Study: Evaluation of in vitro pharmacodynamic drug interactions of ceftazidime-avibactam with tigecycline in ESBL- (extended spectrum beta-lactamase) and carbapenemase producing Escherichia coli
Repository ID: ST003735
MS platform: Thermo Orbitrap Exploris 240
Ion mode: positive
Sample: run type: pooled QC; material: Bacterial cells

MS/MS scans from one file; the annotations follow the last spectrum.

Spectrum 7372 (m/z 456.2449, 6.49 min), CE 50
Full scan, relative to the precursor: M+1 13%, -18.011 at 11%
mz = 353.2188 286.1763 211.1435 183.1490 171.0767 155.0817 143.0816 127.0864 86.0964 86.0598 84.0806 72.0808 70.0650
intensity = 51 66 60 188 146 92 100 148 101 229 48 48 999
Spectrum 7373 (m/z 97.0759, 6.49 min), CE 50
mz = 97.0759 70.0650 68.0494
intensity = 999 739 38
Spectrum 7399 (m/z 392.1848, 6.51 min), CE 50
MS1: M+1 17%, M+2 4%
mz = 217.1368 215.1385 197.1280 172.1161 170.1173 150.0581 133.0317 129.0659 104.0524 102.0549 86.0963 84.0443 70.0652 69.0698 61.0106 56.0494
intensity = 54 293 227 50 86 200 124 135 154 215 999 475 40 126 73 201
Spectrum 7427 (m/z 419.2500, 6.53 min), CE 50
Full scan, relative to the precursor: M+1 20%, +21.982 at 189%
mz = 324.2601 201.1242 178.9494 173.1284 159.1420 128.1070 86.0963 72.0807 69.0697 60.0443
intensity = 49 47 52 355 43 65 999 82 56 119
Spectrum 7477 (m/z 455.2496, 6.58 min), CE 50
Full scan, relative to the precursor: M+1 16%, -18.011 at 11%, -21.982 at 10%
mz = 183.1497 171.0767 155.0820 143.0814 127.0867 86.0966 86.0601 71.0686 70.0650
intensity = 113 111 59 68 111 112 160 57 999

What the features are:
7372 (456.2449): C20H34N5O7+; most likely C20H33N5O7 as [M+H]+. No structure assigned. Class: Polypeptides.
Peaks: 70.0650 = C4H8N+ | 72.0808 = C4H10N+ | 84.0806 = C5H10N+ | 86.0598 = C4H8NO+ | 86.0964 = C5H12N+ | 127.0864 = C6H11N2O+ | 143.0816 = C6H11N2O2+ | 155.0817 = C7H11N2O2+ | 171.0767 = C7H11N2O3+ | 183.1490 = C10H19N2O+ | 211.1435 = C11H19N2O2+ | 286.1763 = C13H24N3O4+ | 353.2188 = C17H29N4O4+
7373 (97.0759): C5H9N2+; most likely C5H8N2 as [M+H]+. No structure assigned.
Peaks: 68.0494 = C4H6N+ | 70.0650 = C4H8N+ | 97.0759 = precursor
7399 (392.1848): C16H30N3O6S+; most likely C16H29N3O6S as [M+H]+. No structure assigned. Class: Polypeptides.
Possible structures for C16H29N3O6S [M+H]+ (probability): Glu-Ile-Met, CCC(C)C(NC(=O)C(N)CCC(=O)O)C(=O)NC(CCSC)C(=O)O 0.46 | Glu-Leu-Met, CSCCC(NC(=O)C(CC(C)C)NC(=O)C(N)CCC(=O)O)C(=O)O 0.07 | none of these 0.47
Peaks: 56.0494 = C3H6N+ | 61.0106 = C2H5S+ | 69.0698 = C5H9+ | 70.0652 = C4H8N+ | 84.0443 = C4H6NO+ | 86.0963 = C5H12N+ | 102.0549 = C4H8NO2+ | 104.0524 = C4H10NS+ | 129.0659 = C5H9N2O2+ | 133.0317 = C5H9O2S+ | 150.0581 = C5H12NO2S+ | 170.1173 = C9H16NO2+ | 172.1161 = C9H18NS+ | 197.1280 = C10H17N2O2+ | 215.1385 = C10H19N2O3+ | 217.1368 = C10H21N2OS+
7427 (419.2500): C18H35N4O7+; most likely C18H34N4O7 as [M+H]+. No structure assigned. Class: Polypeptides.
Peaks: 60.0443 = C2H6NO+ | 69.0697 = C5H9+ | 72.0807 = C4H10N+ | 86.0963 = C5H12N+ | 128.1070 = C7H14NO+ | 173.1284 = C8H17N2O2+
7477 (455.2496): Composition C21H35N4O7+; not identified further.
Peaks: 70.0650 = C4H8N+ | 86.0601 = C4H8NO+ | 86.0966 = C5H12N+ | 127.0867 = C6H11N2O+ | 143.0814 = C6H11N2O2+ | 155.0820 = C7H11N2O2+ | 171.0767 = C7H11N2O3+ | 183.1497 = C10H19N2O+
